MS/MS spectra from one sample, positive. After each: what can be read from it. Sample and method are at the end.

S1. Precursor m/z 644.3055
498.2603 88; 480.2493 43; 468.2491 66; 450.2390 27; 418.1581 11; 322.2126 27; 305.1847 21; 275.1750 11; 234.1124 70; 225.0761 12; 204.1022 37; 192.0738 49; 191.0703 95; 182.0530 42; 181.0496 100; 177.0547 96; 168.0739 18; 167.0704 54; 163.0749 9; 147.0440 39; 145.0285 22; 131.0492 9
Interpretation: Unknown. RT 217 s.

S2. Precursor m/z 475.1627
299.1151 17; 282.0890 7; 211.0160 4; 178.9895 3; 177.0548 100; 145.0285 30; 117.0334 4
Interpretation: Level 3: related to the [M+H]+ ion of Diferuloyl putrescine, COc1cc(C=CC(=O)NCCCCNC(=O)C=Cc2ccc(O)c(OC)c2)ccc1O, with +Cl -H (+33.9610 Da). Likely C24H27ClN2O6, observed as [M+H]+. Suggests a chlorinated form. The link is tentative. RT 219 s.
Peaks:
  117.0334 C8H5O+
  145.0285 C9H5O2+
  177.0548 C10H9O3+
  178.9895 C9H4ClO2+
  211.0160 C10H8ClO3+
  282.0890 C14H17ClNO3+
  299.1151 C14H20ClN2O3+

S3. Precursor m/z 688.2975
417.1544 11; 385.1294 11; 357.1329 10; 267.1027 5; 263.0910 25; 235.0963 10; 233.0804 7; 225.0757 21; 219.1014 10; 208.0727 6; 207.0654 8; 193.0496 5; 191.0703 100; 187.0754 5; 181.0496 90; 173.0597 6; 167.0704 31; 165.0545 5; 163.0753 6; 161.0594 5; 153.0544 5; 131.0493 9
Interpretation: Ion C35H46NO13+, likely [M+NH4]+ of C35H42O13; structure open. Class: Furanoid lignans. RT 219 s.
Peaks:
  131.0493 C9H7O+
  153.0544 C8H9O3+
  161.0594 C10H9O2+
  163.0753 C10H11O2+
  165.0545 C9H9O3+
  167.0704 C9H11O3+
  173.0597 C11H9O2+
  181.0496 C9H9O4+
  187.0754 C12H11O2+
  191.0703 C11H11O3+
  193.0496 C10H9O4+
  207.0654 C11H11O4+
  219.1014 C13H15O3+
  225.0757 C11H13O5+
  233.0804 C13H13O4+
  235.0963 C13H15O4+
  263.0910 C14H15O5+
  267.1027 C17H15O3+
  357.1329 C20H21O6+
  385.1294 C21H21O7+
  417.1544 C22H25O8+

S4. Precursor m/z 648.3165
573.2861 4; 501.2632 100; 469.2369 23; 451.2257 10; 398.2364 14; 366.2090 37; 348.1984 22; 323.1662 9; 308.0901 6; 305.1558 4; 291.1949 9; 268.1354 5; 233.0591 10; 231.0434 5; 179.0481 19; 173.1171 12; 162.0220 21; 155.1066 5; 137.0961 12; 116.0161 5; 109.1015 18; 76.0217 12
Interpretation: No annotation. RT 223 s.

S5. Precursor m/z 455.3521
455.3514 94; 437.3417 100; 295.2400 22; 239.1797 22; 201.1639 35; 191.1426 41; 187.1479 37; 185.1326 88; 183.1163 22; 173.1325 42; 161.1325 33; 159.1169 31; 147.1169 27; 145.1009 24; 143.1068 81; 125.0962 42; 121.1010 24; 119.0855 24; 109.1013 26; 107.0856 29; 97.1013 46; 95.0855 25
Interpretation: Composition C30H47O3+; not identified further. RT 232 s.
Peaks:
  95.0855 C7H11+
  97.1013 C7H13+
  107.0856 C8H11+
  109.1013 C8H13+
  119.0855 C9H11+
  121.1010 C9H13+
  125.0962 C8H13O+
  143.1068 C8H15O2+
  145.1009 C11H13+
  147.1169 C11H15+
  159.1169 C12H15+
  161.1325 C12H17+
  173.1325 C13H17+
  183.1163 C14H15+
  185.1326 C14H17+
  187.1479 C14H19+
  191.1426 C13H19O+
  201.1639 C15H21+
  239.1797 C18H23+
  437.3417 C30H45O2+ (loss of H2O)
  455.3514 precursor

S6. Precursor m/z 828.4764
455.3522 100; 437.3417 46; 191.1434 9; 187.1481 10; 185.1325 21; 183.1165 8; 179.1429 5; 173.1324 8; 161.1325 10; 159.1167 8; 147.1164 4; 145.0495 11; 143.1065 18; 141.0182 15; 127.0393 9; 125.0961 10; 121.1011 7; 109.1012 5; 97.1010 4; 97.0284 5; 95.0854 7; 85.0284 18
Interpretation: Ion C42H70NO15+, likely [M+NH4]+ of C42H66O15; structure open. RT 232 s.
Peaks:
  85.0284 C4H5O2+
  95.0854 C7H11+
  97.0284 C5H5O2+
  97.1010 C7H13+
  109.1012 C8H13+
  121.1011 C9H13+
  125.0961 C8H13O+
  127.0393 C6H7O3+
  141.0182 C6H5O4+
  143.1065 C8H15O2+
  145.0495 C6H9O4+
  147.1164 C11H15+
  159.1167 C12H15+
  161.1325 C12H17+
  173.1324 C13H17+
  179.1429 C12H19O+
  183.1165 C14H15+
  185.1325 C14H17+
  187.1481 C14H19+
  191.1434 C13H19O+
  437.3417 C30H45O2+
  455.3522 C30H47O3+

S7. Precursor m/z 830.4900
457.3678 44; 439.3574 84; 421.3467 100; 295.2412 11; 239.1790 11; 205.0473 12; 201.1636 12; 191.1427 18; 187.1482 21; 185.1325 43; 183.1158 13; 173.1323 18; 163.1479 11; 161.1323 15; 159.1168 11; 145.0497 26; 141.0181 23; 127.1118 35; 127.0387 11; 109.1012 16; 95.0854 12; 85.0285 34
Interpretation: Ion C42H72NO15+, likely [M+NH4]+ of C42H68O15; structure open. RT 240 s.
Peaks:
  85.0285 C4H5O2+
  95.0854 C7H11+
  109.1012 C8H13+
  127.0387 C6H7O3+
  127.1118 C8H15O+
  141.0181 C6H5O4+
  145.0497 C6H9O4+
  159.1168 C12H15+
  161.1323 C12H17+
  163.1479 C12H19+
  173.1323 C13H17+
  183.1158 C14H15+
  185.1325 C14H17+
  187.1482 C14H19+
  191.1427 C13H19O+
  201.1636 C15H21+
  239.1790 C18H23+
  295.2412 C22H31+
  421.3467 C30H45O+
  439.3574 C30H47O2+
  457.3678 C30H49O3+

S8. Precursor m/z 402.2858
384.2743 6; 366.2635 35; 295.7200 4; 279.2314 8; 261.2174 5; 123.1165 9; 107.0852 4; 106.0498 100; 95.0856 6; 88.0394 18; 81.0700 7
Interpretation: Level 3: related to FA 18:2 amide of serine, with +H2O2 (+34.0055 Da). Likely C21H39NO6, observed as [M+H]+. The scaffold is a hypothesis. RT 247 s.
Peaks:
  81.0700 C6H9+
  88.0394 C3H6NO2+
  95.0856 C7H11+
  106.0498 C3H8NO3+
  107.0852 C8H11+
  123.1165 C9H15+
  279.2314 C18H31O2+
  384.2743 C21H38NO5+ (loss of H2O)

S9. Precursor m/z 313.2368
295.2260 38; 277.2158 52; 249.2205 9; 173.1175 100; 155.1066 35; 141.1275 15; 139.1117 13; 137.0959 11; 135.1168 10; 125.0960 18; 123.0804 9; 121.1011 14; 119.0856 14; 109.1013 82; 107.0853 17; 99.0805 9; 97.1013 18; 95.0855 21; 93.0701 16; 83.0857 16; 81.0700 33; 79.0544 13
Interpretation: Composition C18H33O4+; not identified further. RT 249 s.
Peaks:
  79.0544 C6H7+
  81.0700 C6H9+
  83.0857 C6H11+
  93.0701 C7H9+
  95.0855 C7H11+
  97.1013 C7H13+
  99.0805 C6H11O+
  107.0853 C8H11+
  109.1013 C8H13+
  119.0856 C9H11+
  121.1011 C9H13+
  123.0804 C8H11O+
  125.0960 C8H13O+
  135.1168 C10H15+
  137.0959 C9H13O+
  139.1117 C9H15O+
  141.1275 C9H17O+
  155.1066 C9H15O2+
  173.1175 C9H17O3+
  249.2205 C17H29O+ (loss of CH2O2 + H2O)
  277.2158 C18H29O2+ (loss of 2 H2O)
  295.2260 C18H31O3+ (loss of H2O)

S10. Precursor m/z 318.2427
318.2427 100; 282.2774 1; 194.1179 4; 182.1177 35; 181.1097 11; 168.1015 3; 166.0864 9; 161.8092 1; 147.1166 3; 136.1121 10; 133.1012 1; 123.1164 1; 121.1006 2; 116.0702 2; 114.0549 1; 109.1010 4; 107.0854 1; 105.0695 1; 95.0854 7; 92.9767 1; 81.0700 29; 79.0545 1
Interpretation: Ion C20H32NO2+, likely [M+H]+ of C20H31NO2; structure open. RT 257 s.
Peaks:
  81.0700 C6H9+
  95.0854 C7H11+
  109.1010 C8H13+
  116.0702 C5H10NO2+
  121.1006 C9H13+
  136.1121 C9H14N+
  147.1166 C11H15+
  166.0864 C9H12NO2+
  168.1015 C9H14NO2+
  181.1097 C10H15NO2+•
  182.1177 C10H16NO2+
  194.1179 C11H16NO2+
  318.2427 precursor

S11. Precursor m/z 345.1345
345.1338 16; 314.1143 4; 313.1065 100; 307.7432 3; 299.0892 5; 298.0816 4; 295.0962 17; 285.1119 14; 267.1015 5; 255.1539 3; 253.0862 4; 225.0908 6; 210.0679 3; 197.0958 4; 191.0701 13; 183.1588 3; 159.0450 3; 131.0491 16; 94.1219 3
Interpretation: Composition C19H21O6+; not identified further. RT 261 s.
Peaks:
  131.0491 C9H7O+
  191.0701 C11H11O3+
  225.0908 C15H13O2+
  253.0862 C16H13O3+ (loss of C3H8O3)
  267.1015 C17H15O3+ (loss of C2H6O3)
  285.1119 C17H17O4+ (loss of C2H4O2)
  295.0962 C18H15O4+ (loss of CH6O2)
  313.1065 C18H17O5+ (loss of CH4O)
  345.1338 precursor

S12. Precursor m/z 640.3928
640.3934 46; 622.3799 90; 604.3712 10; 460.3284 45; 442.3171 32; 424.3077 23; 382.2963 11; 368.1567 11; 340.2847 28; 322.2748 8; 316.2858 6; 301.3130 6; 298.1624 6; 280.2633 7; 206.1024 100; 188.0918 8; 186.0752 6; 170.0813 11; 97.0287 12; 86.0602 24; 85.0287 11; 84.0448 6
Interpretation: Ion C30H58NO13+, likely [M+H]+ of C30H57NO13; structure open. RT 262 s.
Peaks:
  84.0448 C4H6NO+
  85.0287 C4H5O2+
  86.0602 C4H8NO+
  97.0287 C5H5O2+
  170.0813 C8H12NO3+
  186.0752 C8H12NO4+
  188.0918 C8H14NO4+
  206.1024 C8H16NO5+
  280.2633 C18H34NO+
  316.2858 C18H38NO3+
  322.2748 C20H36NO2+
  340.2847 C20H38NO3+
  368.1567 C14H26NO10+
  382.2963 C22H40NO4+
  442.3171 C24H44NO6+
  460.3284 C24H46NO7+
  604.3712 C30H54NO11+ (loss of 2 H2O)
  622.3799 C30H56NO12+ (loss of H2O)
  640.3934 precursor
Candidates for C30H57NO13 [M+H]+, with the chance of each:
  CCCCCCCCCCCCC(O)C=CC(O)C(N)C(O)C1OC(CO)C(OC2OC(CO)C(O)C(O)C2O)C(O)C1O 0.08
  CCCCCCCCCCCCCC=CC(O)C(N)C(O)C1(CO)OC(OC2C(CO)OC(O)C(O)C2O)C(O)C(O)C1O 0.06
  none of these 0.86

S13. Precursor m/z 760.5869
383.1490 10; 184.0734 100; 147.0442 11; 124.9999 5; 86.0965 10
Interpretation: PC 34:1, C42H82NO8P, [M+H]+; phosphatidylcholine by its class-specific fragments. RT 278 s.
Peaks:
  86.0965 C5H12N+
  124.9999 C2H6O4P+
  147.0442 C9H7O2+
  184.0734 C5H15NO4P+

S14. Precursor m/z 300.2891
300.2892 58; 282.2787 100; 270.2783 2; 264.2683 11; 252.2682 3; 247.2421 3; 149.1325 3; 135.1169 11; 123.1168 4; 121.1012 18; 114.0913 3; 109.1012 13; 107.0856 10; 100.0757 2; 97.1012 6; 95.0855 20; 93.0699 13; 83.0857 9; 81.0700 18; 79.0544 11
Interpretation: Composition C18H38NO2+; not identified further. RT 294 s.
Peaks:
  79.0544 C6H7+
  81.0700 C6H9+
  83.0857 C6H11+
  93.0699 C7H9+
  95.0855 C7H11+
  97.1012 C7H13+
  107.0856 C8H11+
  109.1012 C8H13+
  121.1012 C9H13+
  135.1169 C10H15+
  264.2683 C18H34N+ (loss of 2 H2O)
  282.2787 C18H36NO+ (loss of H2O)
  300.2892 precursor

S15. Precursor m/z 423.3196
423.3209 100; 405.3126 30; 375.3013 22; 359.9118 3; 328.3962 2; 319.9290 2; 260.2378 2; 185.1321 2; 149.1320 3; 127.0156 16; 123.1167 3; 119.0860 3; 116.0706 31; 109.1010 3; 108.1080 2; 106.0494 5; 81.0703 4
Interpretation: Composition C22H44N2NaO4+; not identified further. This ion alone may not settle the call. RT 296 s.
Peaks:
  81.0703 C6H9+
  106.0494 C3H8NO3+
  109.1010 C8H13+
  116.0706 C5H10NO2+
  119.0860 C9H11+
  123.1167 C9H15+
  149.1320 C11H17+
  185.1321 C14H17+
  423.3209 precursor

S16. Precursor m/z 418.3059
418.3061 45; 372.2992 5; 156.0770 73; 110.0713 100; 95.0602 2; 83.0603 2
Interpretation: Ion C24H40N3O3+, likely [M+H]+ of C24H39N3O3; structure open. RT 298 s.
Peaks:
  110.0713 C5H8N3+
  156.0770 C6H10N3O2+
  372.2992 C23H38N3O+ (loss of CH2O2)
  418.3061 precursor

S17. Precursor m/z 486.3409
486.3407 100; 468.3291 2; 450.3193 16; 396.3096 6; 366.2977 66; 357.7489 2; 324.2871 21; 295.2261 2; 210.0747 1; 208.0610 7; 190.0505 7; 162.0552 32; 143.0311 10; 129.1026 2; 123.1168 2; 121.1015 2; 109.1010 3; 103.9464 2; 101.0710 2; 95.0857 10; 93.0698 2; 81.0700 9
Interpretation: Ion C24H49NNaO7+, likely [M+Na]+ of C24H49NO7; structure open. RT 298 s.
Peaks:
  81.0700 C6H9+
  95.0857 C7H11+
  143.0311 C4H8NaO4+
  162.0552 C9H8NO2+
  324.2871 C18H39NNaO2+
  366.2977 C20H41NNaO3+
  486.3407 precursor

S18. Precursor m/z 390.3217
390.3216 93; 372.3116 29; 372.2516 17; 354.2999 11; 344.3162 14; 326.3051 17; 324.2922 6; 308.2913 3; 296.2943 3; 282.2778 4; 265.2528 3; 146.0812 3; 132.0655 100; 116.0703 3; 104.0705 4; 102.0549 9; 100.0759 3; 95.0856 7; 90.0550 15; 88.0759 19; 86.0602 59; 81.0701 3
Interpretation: Ion C21H44NO5+, likely [M+H]+ of C21H43NO5; structure open. RT 299 s.
Peaks:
  86.0602 C4H8NO+
  88.0759 C4H10NO+
  90.0550 C3H8NO2+
  95.0856 C7H11+
  102.0549 C4H8NO2+
  132.0655 C5H10NO3+
  282.2778 C18H36NO+
  326.3051 C20H40NO2+ (loss of CH2O2 + H2O)
  344.3162 C20H42NO3+ (loss of CH2O2)
  354.2999 C21H40NO3+ (loss of 2 H2O)
  372.3116 C21H42NO4+ (loss of H2O)
  390.3216 precursor
Candidates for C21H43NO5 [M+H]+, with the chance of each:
  CCCCCCCCCCCCCCC(O)C(O)C(CO)NC(C)C(=O)O (in silico) 0.18
  none of these 0.82

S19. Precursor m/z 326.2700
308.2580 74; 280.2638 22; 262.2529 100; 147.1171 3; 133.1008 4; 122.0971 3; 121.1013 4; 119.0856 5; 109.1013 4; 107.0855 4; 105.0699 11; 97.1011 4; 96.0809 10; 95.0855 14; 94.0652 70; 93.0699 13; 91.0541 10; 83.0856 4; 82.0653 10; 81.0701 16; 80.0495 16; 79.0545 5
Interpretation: Ion C19H36NO3+, likely [M+H]+ of C19H35NO3; structure open. RT 301 s.
Peaks:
  79.0545 C6H7+
  80.0495 C5H6N+
  81.0701 C6H9+
  82.0653 C5H8N+
  91.0541 C7H7+
  93.0699 C7H9+
  94.0652 C6H8N+
  95.0855 C7H11+
  96.0809 C6H10N+
  97.1011 C7H13+
  105.0699 C8H9+
  119.0856 C9H11+
  133.1008 C10H13+
  262.2529 C18H32N+ (loss of CH2O2 + H2O)
  280.2638 C18H34NO+ (loss of CH2O2)
  308.2580 C19H34NO2+ (loss of H2O)

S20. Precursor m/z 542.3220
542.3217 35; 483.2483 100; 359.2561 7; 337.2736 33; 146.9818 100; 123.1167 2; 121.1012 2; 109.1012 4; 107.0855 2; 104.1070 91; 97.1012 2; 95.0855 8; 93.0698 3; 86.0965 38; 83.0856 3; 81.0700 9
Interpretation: Composition C26H50NNaO7P+; not identified further. RT 302 s.
Peaks:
  81.0700 C6H9+
  86.0965 C5H12N+
  95.0855 C7H11+
  104.1070 C5H14NO+
  109.1012 C8H13+
  146.9818 C2H5NaO4P+
  483.2483 C23H41NaO7P+ (loss of C3H9N)
  542.3217 precursor

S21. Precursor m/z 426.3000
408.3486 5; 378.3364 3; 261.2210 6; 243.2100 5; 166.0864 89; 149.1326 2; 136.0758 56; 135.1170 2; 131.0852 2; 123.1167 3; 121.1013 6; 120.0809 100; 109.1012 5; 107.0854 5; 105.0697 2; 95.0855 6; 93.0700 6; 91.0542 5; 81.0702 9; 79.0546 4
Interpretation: Level 3: C27H39NO3 | [M+H]+ | FA 18:3 amide of phenylalanine or isomer. RT 315 s.
Peaks:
  79.0546 C6H7+
  81.0702 C6H9+
  91.0542 C7H7+
  93.0700 C7H9+
  95.0855 C7H11+
  105.0697 C8H9+
  107.0854 C8H11+
  109.1012 C8H13+
  120.0809 C8H10N+
  121.1013 C9H13+
  123.1167 C9H15+
  131.0852 C10H11+
  135.1170 C10H15+
  149.1326 C11H17+
  166.0864 C9H12NO2+
  243.2100 C18H27+
  261.2210 C18H29O+

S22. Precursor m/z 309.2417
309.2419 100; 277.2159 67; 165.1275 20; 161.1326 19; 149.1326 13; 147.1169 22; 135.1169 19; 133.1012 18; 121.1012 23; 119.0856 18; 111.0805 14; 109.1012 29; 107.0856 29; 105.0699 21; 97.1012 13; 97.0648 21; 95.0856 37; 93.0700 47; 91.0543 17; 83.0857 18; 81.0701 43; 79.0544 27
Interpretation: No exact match. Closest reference: FA 18:3;O ([M+H]+ 295.2268), shifted by +14.0157 (+CH2). That gives C19H32O3 ([M+H]+). Treat the relationship as a lead only. RT 316 s.
Peaks:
  79.0544 C6H7+
  81.0701 C6H9+
  83.0857 C6H11+
  91.0543 C7H7+
  93.0700 C7H9+
  95.0856 C7H11+
  97.0648 C6H9O+
  97.1012 C7H13+
  105.0699 C8H9+
  107.0856 C8H11+
  109.1012 C8H13+
  111.0805 C7H11O+
  119.0856 C9H11+
  121.1012 C9H13+
  133.1012 C10H13+
  135.1169 C10H15+
  147.1169 C11H15+
  149.1326 C11H17+
  161.1326 C12H17+
  165.1275 C11H17O+
  277.2159 C18H29O2+ (loss of CH4O)
  309.2419 precursor

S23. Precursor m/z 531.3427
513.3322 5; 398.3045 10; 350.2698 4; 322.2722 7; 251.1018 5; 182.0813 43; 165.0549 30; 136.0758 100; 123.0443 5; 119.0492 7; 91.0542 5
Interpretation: Ion C30H47N2O6+, likely [M+H]+ of C30H46N2O6; structure open. RT 317 s.
Peaks:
  91.0542 C7H7+
  119.0492 C8H7O+
  123.0443 C7H7O2+
  136.0758 C8H10NO+
  165.0549 C9H9O3+
  182.0813 C9H12NO3+
  251.1018 C12H15N2O4+
  322.2722 C20H36NO2+
  350.2698 C21H36NO3+
  398.3045 C26H40NO2+
  513.3322 C30H45N2O5+ (loss of H2O)
Candidates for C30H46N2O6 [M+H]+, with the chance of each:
  CCCCCC=CCC=CCCCCCCCC(=O)NC(CO)C(=O)NC(Cc1ccc(O)cc1)C(=O)O (in silico) 0.13
  CCCCCC=CCC=CCCCCCCCC(=O)NC(Cc1ccc(O)cc1)C(=O)NC(CO)C(=O)O (in silico) 0.10
  none of these 0.77

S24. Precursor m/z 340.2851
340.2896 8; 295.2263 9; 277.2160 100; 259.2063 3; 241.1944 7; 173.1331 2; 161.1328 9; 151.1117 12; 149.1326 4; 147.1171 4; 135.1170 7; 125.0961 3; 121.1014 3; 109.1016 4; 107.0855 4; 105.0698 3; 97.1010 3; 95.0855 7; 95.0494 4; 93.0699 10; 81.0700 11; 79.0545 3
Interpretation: Ion C20H38NO3+, likely [M+NH4]+ of C20H34O3; structure open. RT 319 s.
Peaks:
  81.0700 C6H9+
  93.0699 C7H9+
  95.0855 C7H11+
  109.1016 C8H13+
  135.1170 C10H15+
  147.1171 C11H15+
  151.1117 C10H15O+
  161.1328 C12H17+
  241.1944 C18H25+ (loss of C2H13NO3)
  277.2160 C18H29O2+ (loss of C2H9NO)
  295.2263 C18H31O3+ (loss of C2H7N)

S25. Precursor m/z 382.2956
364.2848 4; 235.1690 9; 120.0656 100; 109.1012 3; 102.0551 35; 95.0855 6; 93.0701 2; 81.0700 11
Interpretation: Composition C22H40NO4+; not identified further. RT 324 s.
Peaks:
  81.0700 C6H9+
  95.0855 C7H11+
  102.0551 C4H8NO2+
  120.0656 C4H10NO3+
  235.1690 C15H23O2+
  364.2848 C22H38NO3+ (loss of H2O)

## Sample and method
Species: Zea mays, Bacillus subtilis
Mass spectrometer: Q-Exactive
Preparation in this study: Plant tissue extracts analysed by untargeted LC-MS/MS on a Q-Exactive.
Material: seed
Time: time point T3
Title: Corn Time Laps II
Tags: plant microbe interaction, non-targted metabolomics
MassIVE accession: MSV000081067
